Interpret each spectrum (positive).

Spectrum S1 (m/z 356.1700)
339.144:316[C17H23O7+ loss of NH3] 324.144:999[C16H22NO6+ loss of CH4O] 321.170:220 321.133:397[C17H21O6+ loss of H2O + NH3] 307.118:260[C16H19O6+ loss of CH7NO] 303.159:128 296.149:177[C15H22NO5+ loss of C2H4O2] 293.138:240[C16H21O5+ loss of CH5NO2] 292.119:157[C15H18NO5+ loss of C2H8O2] 289.107:190[C16H17O5+ loss of CH9NO2] 279.123:330[C15H19O5+ loss of C2H7NO2] 264.123:308[C14H18NO4+ loss of C3H8O3] 261.112:292[C15H17O4+ loss of C2H9NO3] 247.097:137[C14H15O4+ loss of C3H11NO3] 243.102:138[C15H15O3+ loss of C2H11NO4] 236.128:165[C13H18NO3+ loss of C4H8O4] 233.118:214[C14H17O3+ loss of C3H9NO4] 222.113:162[C12H16NO3+ loss of C5H10O4] 219.102:134[C13H15O3+ loss of C4H11NO4] 215.107:160[C14H15O2+ loss of C3H11NO5] 201.091:140 101.060:145[C5H9O2+]
Interpretation: Composition C17H26NO7+; not identified further. Estimated probability 1.00. It comes off at 6.2 min.

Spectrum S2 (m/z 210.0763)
210.076:393[C10H12NO4+ (precursor)] 196.060:370[C9H10NO4+ loss of CH2] 154.050:999[C7H8NO3+ loss of C3H4O] 106.065:20
Interpretation: Composition C10H12NO4+; not identified further. Estimated probability 0.99. It comes off at 5.7 min.

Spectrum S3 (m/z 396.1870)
379.178:70 379.131:32 364.176:63 364.138:31 361.166:77 347.148:53 343.139:215[C16H23O8+ loss of 2 H2O + NH3] 333.168:45 329.137:52 319.153:52 315.158:41 301.142:49 287.127:29 283.132:34 255.138:41 241.123:28 185.081:167[C9H13O4+] 143.034:129[C6H7O4+] 129.018:251[C5H5O4+] 117.055:755[C5H9O3+] 99.044:999[C5H7O2+] 85.029:92[C4H5O2+]
Interpretation: Likely formula C16H26O10 ([M+NH4]+, ion C16H30NO10+). Estimated probability 0.90. It comes off at 6.8 min.

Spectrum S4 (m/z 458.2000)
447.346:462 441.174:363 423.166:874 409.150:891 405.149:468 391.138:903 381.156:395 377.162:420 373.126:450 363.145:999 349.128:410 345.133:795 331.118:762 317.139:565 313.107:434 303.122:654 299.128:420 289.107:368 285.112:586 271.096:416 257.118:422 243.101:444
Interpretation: Not annotated. It comes off at 6.1 min.

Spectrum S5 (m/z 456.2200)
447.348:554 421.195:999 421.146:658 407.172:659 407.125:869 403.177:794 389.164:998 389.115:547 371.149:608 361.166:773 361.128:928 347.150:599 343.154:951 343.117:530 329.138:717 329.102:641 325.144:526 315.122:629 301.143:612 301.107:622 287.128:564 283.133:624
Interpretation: Not annotated. It comes off at 6.5 min.

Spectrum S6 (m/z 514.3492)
514.350:598[C26H48N3O7+ (precursor)] 496.341:76 482.323:179[C25H44N3O6+ loss of CH4O] 369.239:225[C19H33N2O5+ loss of C7H15NO2] 355.259:87[C19H35N2O4+ loss of C7H13NO3] 337.213:218[C18H29N2O4+ loss of C8H19NO3] 259.202:206[C13H27N2O3+] 256.155:257[C13H22NO4+] 242.175:158[C13H24NO3+] 228.160:177[C12H22NO3+] 224.129:265[C12H18NO3+] 210.149:999[C12H20NO2+] 209.165:75[C12H21N2O+] 206.118:195[C12H16NO2+] 182.154:271[C11H20NO+] 129.091:272[C7H13O2+] 128.071:120[C6H10NO2+] 114.091:397[C6H12NO+] 111.044:91[C6H7O2+] 100.112:215[C6H14N+] 99.044:89[C5H7O2+] 96.081:210[C6H10N+]
Interpretation: Likely formula C26H47N3O7 ([M+H]+, ion C26H48N3O7+). Estimated probability 0.98. It comes off at 6.6 min.
Structure candidates for C26H47N3O7 [M+H]+, most likely first: 0.46 COC(=O)CCCCCNC(=O)CCCCCNC(=O)CCCCCNC(=O)CCCCC(=O)OC; 0.54 none of these

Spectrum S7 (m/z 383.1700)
383.170:763[C19H27O8+ (precursor)] 365.158:521 351.146:595 333.133:882[C18H21O6+ loss of CH6O2] 315.122:512[C18H19O5+ loss of CH8O3] 305.138:999[C17H21O5+ loss of C2H6O3] 291.123:676[C16H19O5+ loss of C3H8O3] 287.128:931[C17H19O4+ loss of C2H8O4] 273.112:963[C16H17O4+ loss of C3H10O4] 259.133:850[C16H19O3+ loss of C3H8O5] 245.117:931[C15H17O3+ loss of C4H10O5] 231.101:683[C14H15O3+ loss of C5H12O5] 227.107:826 217.122:678[C14H17O2+ loss of C5H10O6] 217.086:604[C13H13O3+ loss of C6H14O5] 213.091:703 203.107:616[C13H15O2+ loss of C6H12O6] 199.112:605[C14H15O+ loss of C5H12O7] 185.096:715[C13H13O+ loss of C6H14O7] 173.097:539[C12H13O+] 159.081:577[C11H11O+] 143.086:529[C11H11+]
Interpretation: Likely formula C19H26O8 ([M+H]+, ion C19H27O8+). Estimated probability 0.94. It comes off at 6.4 min.

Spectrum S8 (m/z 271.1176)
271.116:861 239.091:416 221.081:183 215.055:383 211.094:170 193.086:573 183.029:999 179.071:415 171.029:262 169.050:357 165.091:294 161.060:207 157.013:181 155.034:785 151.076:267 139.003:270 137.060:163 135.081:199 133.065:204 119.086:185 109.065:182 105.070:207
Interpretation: Not annotated. It comes off at 5.9 min.

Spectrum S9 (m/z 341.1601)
309.134:119[C16H21O6+ loss of CH4O] 291.123:121[C16H19O5+ loss of CH6O2] 279.123:114[C15H19O5+ loss of C2H6O2] 277.107:142[C15H17O5+ loss of C2H8O2] 263.128:168[C15H19O4+ loss of C2H6O3] 249.112:148[C14H17O4+ loss of C3H8O3] 247.097:552[C14H15O4+ loss of C3H10O3] 245.117:122[C15H17O3+ loss of C2H8O4] 231.102:221[C14H15O3+ loss of C3H10O4] 217.122:109[C14H17O2+ loss of C3H8O5] 207.066:175[C11H11O4+ loss of C6H14O3] 203.107:182[C13H15O2+ loss of C4H10O5] 203.070:95 191.107:104[C12H15O2+ loss of C5H10O5] 189.091:141[C12H13O2+ loss of C5H12O5] 185.096:111[C13H13O+ loss of C4H12O6] 175.076:103[C11H11O2+ loss of C6H14O5] 165.055:176[C9H9O3+ loss of C8H16O4] 161.096:96[C11H13O+ loss of C6H12O6] 149.024:999[C8H5O3+ loss of C9H20O4] 119.086:100[C9H11+] 117.055:428[C5H9O3+]
Interpretation: Likely formula C17H24O7 ([M+H]+, ion C17H25O7+). Estimated probability 0.93. It comes off at 6.5 min.

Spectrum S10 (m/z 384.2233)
249.133:38 161.081:128[C7H13O4+] 117.055:999[C5H9O3+] 101.060:602[C5H9O2+] 89.060:27
Interpretation: Likely formula C16H30O9 ([M+NH4]+, ion C16H34NO9+). Estimated probability 0.94. It comes off at 5.8 min.
Structure candidates for C16H30O9 [M+NH4]+, most likely first: 0.10 CCOC(=O)CCOCCOCCOCCOCCOCC(=O)OC; 0.05 COC(=O)COCCOCCOCCOCCOCCOCC(C)=O (in silico); 0.85 none of these

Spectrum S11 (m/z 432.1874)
397.147:624 383.132:728 379.136:323 365.161:334 365.123:843[C18H21O8+ loss of CH9NO2] 355.138:398 351.145:408[C18H23O7+ loss of CH7NO3] 347.112:413[C18H19O7+ loss of CH11NO3] 337.128:999[C17H21O7+ loss of C2H9NO3] 333.134:385[C18H21O6+ loss of CH9NO4] 333.097:441[C17H17O7+ loss of C2H13NO3] 323.113:448[C16H19O7+ loss of C3H11NO3] 319.154:394[C18H23O5+ loss of CH7NO5] 319.118:654[C17H19O6+ loss of C2H11NO4] 305.102:672[C16H17O6+ loss of C3H13NO4] 291.123:463[C16H19O5+ loss of C3H11NO5] 287.091:417[C16H15O5+ loss of C3H15NO5] 277.107:634 263.092:348 259.097:481 231.102:408[C14H15O3+] 217.087:373[C13H13O3+]
Interpretation: Likely formula C19H26O10 ([M+NH4]+, ion C19H30NO10+). Estimated probability 0.93. It comes off at 6.0 min.

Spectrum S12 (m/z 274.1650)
256.208:98 242.139:999[C12H20NO4+ loss of CH4O] 225.112:49[C12H17O4+ loss of CH7NO] 224.165:65 214.145:53[C11H20NO3+ loss of C2H4O2] 207.138:97 203.128:303[C10H19O4+ loss of C3H5NO] 197.081:62[C10H13O4+ loss of C3H11NO] 189.128:54 182.118:79[C10H16NO2+ loss of C3H8O3] 165.091:51[C10H13O2+ loss of C3H11NO3] 161.133:89[C12H17+ loss of CH7NO5] 153.091:105[C9H13O2+ loss of C4H11NO3] 135.081:104[C9H11O+ loss of C4H13NO4] 125.096:257[C8H13O+ loss of C5H11NO4] 119.086:56[C9H11+ loss of C4H13NO5] 107.086:142[C8H11+ loss of C5H13NO5] 97.101:192[C7H13+ loss of C6H11NO5] 93.070:58[C7H9+ loss of C6H15NO5] 90.055:832[C3H8NO2+ loss of C10H16O3] 83.086:54[C6H11+ loss of C7H13NO5] 81.070:47[C6H9+ loss of C7H15NO5]
Interpretation: Composition C13H24NO5+; not identified further. Estimated probability 1.00. It comes off at 6.5 min.

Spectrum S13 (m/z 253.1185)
253.119:999[C12H17N2O4+ (precursor)] 235.132:14 221.093:200 194.105:85[C10H14N2O2+•] 193.098:92[C10H13N2O2+ loss of C2H4O2] 193.084:21 189.067:57[C10H9N2O2+ loss of C2H8O2] 175.112:16 175.076:19[C11H11O2+ loss of CH6N2O2] 165.091:14[C10H13O2+ loss of C2H4N2O2] 161.096:12 161.071:310[C9H9N2O+ loss of C3H8O3] 151.076:15[C9H11O2+ loss of C3H6N2O2] 147.081:17[C10H11O+ loss of C2H6N2O3] 147.055:25[C8H7N2O+ loss of C4H10O3] 134.084:12 133.101:12 133.076:29[C8H9N2+ loss of C4H8O4] 133.065:13[C9H9O+ loss of C3H8N2O3] 123.081:12 119.086:16[C9H11+ loss of C3H6N2O4] 105.070:18[C8H9+ loss of C4H8N2O4]
Interpretation: Likely formula C12H16N2O4 ([M+H]+, ion C12H17N2O4+). Estimated probability 0.98. It comes off at 5.6 min.
Structure candidates for C12H16N2O4 [M+H]+, most likely first: 0.11 methyl 3-[5-(3-methoxy-3-oxopropyl)pyrazin-2-yl]propanoate, COC(=O)CCc1cnc(CCC(=O)OC)cn1; 0.89 none of these

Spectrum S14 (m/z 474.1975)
447.347:505 439.155:747 425.142:794 421.142:498 407.130:912 393.159:524 389.117:558 379.139:999[C19H23O8+ loss of C2H9NO3] 365.123:855[C18H21O8+ loss of C3H11NO3] 361.128:714[C19H21O7+ loss of C2H11NO4] 347.112:809[C18H19O7+ loss of C3H13NO4] 333.133:569[C18H21O6+ loss of C3H11NO5] 329.102:521[C18H17O6+ loss of C3H15NO5] 319.118:781 307.118:723[C16H19O6+ loss of C5H13NO5] 301.107:755 291.123:463[C16H19O5+ loss of C5H13NO6] 287.092:491 273.112:508 259.097:463[C15H15O4+] 247.096:489[C14H15O4+] 89.060:837[C4H9O2+]
Interpretation: Composition C21H32NO11+; not identified further. Estimated probability 0.97. It comes off at 5.8 min.

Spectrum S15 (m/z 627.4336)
627.434:458[C32H59N4O8+ (precursor)] 609.422:51[C32H57N4O7+ loss of H2O] 595.407:154[C31H55N4O7+ loss of CH4O] 485.371:37 468.344:76[C25H46N3O5+ loss of C7H13NO3] 467.360:64 436.316:34 369.239:223[C19H33N2O5+] 337.212:197[C18H29N2O4+] 336.228:64[C18H30N3O3+] 259.202:123[C13H27N2O3+] 242.175:195[C13H24NO3+] 228.160:127[C12H22NO3+] 227.176:64[C12H23N2O2+] 210.149:999[C12H20NO2+] 209.165:127[C12H21N2O+] 182.154:268[C11H20NO+] 140.071:62[C7H10NO2+] 128.071:108[C6H10NO2+] 111.044:87[C6H7O2+] 100.112:218[C6H14N+] 83.086:30
Interpretation: Likely formula C32H58N4O8 ([M+H]+, ion C32H59N4O8+). Estimated probability 0.99. It comes off at 6.7 min.

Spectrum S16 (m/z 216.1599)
185.117:22 184.133:999[C10H18NO2+ loss of CH4O] 167.107:36 166.123:55[C10H16NO+ loss of CH6O2] 156.138:108[C9H18NO+ loss of C2H4O2] 149.096:121[C10H13O+ loss of CH9NO2] 139.112:332[C9H15O+ loss of C2H7NO2] 138.128:124[C9H16N+ loss of C2H6O3] 131.086:40[C10H11+ loss of CH11NO3] 121.101:388[C9H13+ loss of C2H9NO3] 111.117:45[C8H15+ loss of C3H7NO3] 107.086:38 97.101:69[C7H13+ loss of C4H9NO3] 97.065:51[C6H9O+ loss of C5H13NO2] 95.086:37 93.070:87[C7H9+ loss of C4H13NO3] 83.049:24 81.070:83[C6H9+ loss of C5H13NO3] 79.054:30
Interpretation: Likely formula C11H21NO3 ([M+H]+, ion C11H22NO3+). Estimated probability 1.00. It comes off at 6.5 min.

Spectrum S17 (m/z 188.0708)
188.071:437[C11H10NO2+ (precursor)] 174.055:476[C10H8NO2+ loss of CH2] 156.102:26 156.065:30 146.081:59 146.060:999[C9H8NO+ loss of C2H2O] 128.071:72 128.050:33 114.055:32
Interpretation: Composition C11H10NO2+; not identified further. Estimated probability 1.00. It comes off at 6.5 min.

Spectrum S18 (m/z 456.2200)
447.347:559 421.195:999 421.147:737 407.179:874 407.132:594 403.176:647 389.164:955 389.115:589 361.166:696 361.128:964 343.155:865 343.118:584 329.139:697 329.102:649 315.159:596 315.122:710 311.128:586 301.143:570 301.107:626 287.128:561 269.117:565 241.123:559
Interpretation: Unassigned. It comes off at 6.6 min.

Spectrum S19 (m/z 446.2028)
411.171:734 397.155:546 393.154:697[C20H25O8+ loss of 2 H2O + NH3] 379.141:954 365.163:517 365.122:534 361.128:698[C19H21O7+ loss of CH11NO3] 351.144:999[C18H23O7+ loss of C2H9NO3] 351.107:574[C17H19O8+ loss of C3H13NO2] 347.112:479[C18H19O7+ loss of C2H13NO3] 337.129:544[C17H21O7+ loss of C3H11NO3] 333.133:998[C18H21O6+ loss of C2H11NO4] 319.117:765[C17H19O6+ loss of C3H13NO4] 315.123:477[C18H19O5+ loss of C2H13NO5] 305.138:553[C17H21O5+ loss of C3H11NO5] 305.101:452 301.107:688[C17H17O5+ loss of C3H15NO5] 291.123:568 273.112:709 259.097:493 245.117:533[C15H17O3+] 231.102:549[C14H15O3+]
Interpretation: Likely formula C20H28O10 ([M+NH4]+, ion C20H32NO10+). Estimated probability 0.96. It comes off at 5.7 min.

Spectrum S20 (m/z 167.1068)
167.107:530[C10H15O2+ (precursor)] 149.096:50[C10H13O+ loss of H2O] 139.112:29 139.075:43[C8H11O2+ loss of C2H4] 135.080:294[C9H11O+ loss of CH4O] 125.060:37 121.101:40[C9H13+ loss of CH2O2] 117.070:239[C9H9+ loss of CH6O2] 109.065:203[C7H9O+ loss of C3H6O] 107.086:999[C8H11+ loss of C2H4O2] 107.049:21 105.070:20 102.970:32 93.070:84[C7H9+ loss of C3H6O2] 91.054:35 85.065:25 85.029:287[C4H5O2+ loss of C6H10] 84.960:168 81.070:91[C6H9+ loss of C4H6O2] 79.054:195[C6H7+ loss of C4H8O2]
Interpretation: Composition C10H15O2+; not identified further. Estimated probability 1.00. It comes off at 6.1 min.

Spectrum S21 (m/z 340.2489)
340.249:118[C19H34NO4+ (precursor)] 323.148:176 308.222:91[C18H30NO3+ loss of CH4O] 308.151:94 308.114:93 305.139:145 280.227:131[C17H30NO2+ loss of C2H4O2] 280.120:66 277.144:94 251.201:150[C16H27O2+ loss of C3H7NO2] 248.092:78 233.190:69[C16H25O+ loss of C3H9NO3] 163.133:65[C8H19O3+ loss of C11H15NO] 145.086:110[C7H13O3+ loss of C12H21NO] 131.070:318[C6H11O3+] 121.101:74[C9H13+] 117.055:153[C5H9O3+] 109.101:117[C8H13+] 107.086:65[C8H11+] 95.086:161[C7H11+] 90.055:999[C3H8NO2+] 81.070:135[C6H9+]
Interpretation: Composition C19H34NO4+; not identified further. Estimated probability 1.00. It comes off at 6.0 min.

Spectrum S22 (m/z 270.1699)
270.167:117 238.144:108[C13H20NO3+ loss of CH4O] 210.149:48[C12H20NO2+ loss of C2H4O2] 199.133:258[C11H19O3+ loss of C3H5NO] 181.122:61[C11H17O2+ loss of C3H7NO2] 163.112:207[C11H15O+ loss of C3H9NO3] 145.101:353[C11H13+ loss of C3H11NO4] 139.112:36 135.117:172[C10H15+ loss of C4H9NO4] 123.080:191[C8H11O+ loss of C6H13NO3] 121.101:999[C9H13+ loss of C5H11NO4] 119.086:542[C9H11+ loss of C5H13NO4] 117.070:38 107.086:65[C8H11+ loss of C6H13NO4] 105.070:241[C8H9+ loss of C6H15NO4] 97.065:147[C6H9O+ loss of C8H15NO3] 95.086:90[C7H11+ loss of C7H13NO4] 93.070:188[C7H9+ loss of C7H15NO4] 91.054:75[C7H7+ loss of C7H17NO4] 85.065:35 81.070:46[C6H9+ loss of C8H15NO4] 79.054:115[C6H7+ loss of C8H17NO4]
Interpretation: Composition C14H24NO4+; not identified further. Estimated probability 1.00. It comes off at 6.3 min.

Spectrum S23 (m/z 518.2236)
469.167:66 447.346:85 419.130:83 391.138:76[C20H23O8+ loss of C3H13NO4] 373.125:57 345.133:55 331.118:66 313.107:60 295.117:142[C15H19O6+] 265.105:66 247.118:229[C11H19O6+] 207.066:291[C11H11O4+] 189.076:106[C8H13O5+] 171.065:999[C8H11O4+] 167.070:67[C9H11O3+] 157.050:133[C7H9O4+] 149.024:702[C8H5O3+] 117.055:86[C5H9O3+] 113.023:363[C5H5O3+] 103.039:69[C4H7O3+] 95.049:76[C6H7O+] 89.060:118[C4H9O2+]
Interpretation: Likely formula C23H32O12 ([M+NH4]+, ion C23H36NO12+). Estimated probability 0.94. It comes off at 6.8 min.

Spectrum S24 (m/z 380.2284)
331.176:519[C16H27O7+ loss of CH7NO] 313.165:218[C16H25O6+ loss of CH9NO2] 299.149:999[C15H23O6+ loss of C2H11NO2] 223.133:129 209.117:139[C12H17O3+ loss of C5H17NO5] 203.128:333[C10H19O4+ loss of C7H15NO4] 189.112:163[C9H17O4+ loss of C8H17NO4] 187.133:820[C10H19O3+ loss of C7H15NO5] 173.117:978[C9H17O3+] 173.045:105[C7H9O5+] 155.107:457[C9H15O2+] 153.091:106[C9H13O2+] 129.055:532[C6H9O3+] 127.039:373[C6H7O3+] 125.096:290[C8H13O+] 111.044:398[C6H7O2+] 109.101:550[C8H13+] 109.029:147[C6H5O2+] 97.101:147[C7H13+] 97.029:201[C5H5O2+] 83.049:485[C5H7O+] 81.034:241[C5H5O+]
Interpretation: Likely formula C17H30O8 ([M+NH4]+, ion C17H34NO8+). Estimated probability 0.99. It comes off at 6.6 min.

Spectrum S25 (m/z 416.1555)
381.151:106 367.139:158 349.128:138 339.144:96[C17H23O7+ loss of CH3NO3] 321.133:155[C17H21O6+ loss of CH5NO4] 307.117:128[C16H19O6+ loss of C2H7NO4] 303.122:108[C17H19O5+ loss of CH7NO5] 289.107:132[C16H17O5+ loss of C2H9NO5] 271.096:85[C16H15O4+ loss of C2H11NO6] 269.165:95 261.112:109[C15H17O4+ loss of C3H9NO6] 252.138:563[C17H18NO+ loss of CH8O9] 193.050:290[C10H9O4+] 189.076:357[C8H13O5+] 159.065:165[C7H11O4+] 149.023:999[C8H5O3+] 145.050:220[C6H9O4+] 105.070:154[C8H9+] 103.039:140[C4H7O3+] 101.060:172[C5H9O2+] 89.060:311[C4H9O2+] 75.044:193[C3H7O2+]
Interpretation: Composition C18H26NO10+; not identified further. Estimated probability 0.96. It comes off at 6.7 min.

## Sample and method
Source given for the study: environmental samples
MS platform: Q Exactive
Study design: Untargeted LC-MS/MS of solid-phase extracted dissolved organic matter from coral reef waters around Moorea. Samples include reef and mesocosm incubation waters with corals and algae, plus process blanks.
Setting: coral reef, Moorea
Extract: solid-phase extraction (PPL)
Material: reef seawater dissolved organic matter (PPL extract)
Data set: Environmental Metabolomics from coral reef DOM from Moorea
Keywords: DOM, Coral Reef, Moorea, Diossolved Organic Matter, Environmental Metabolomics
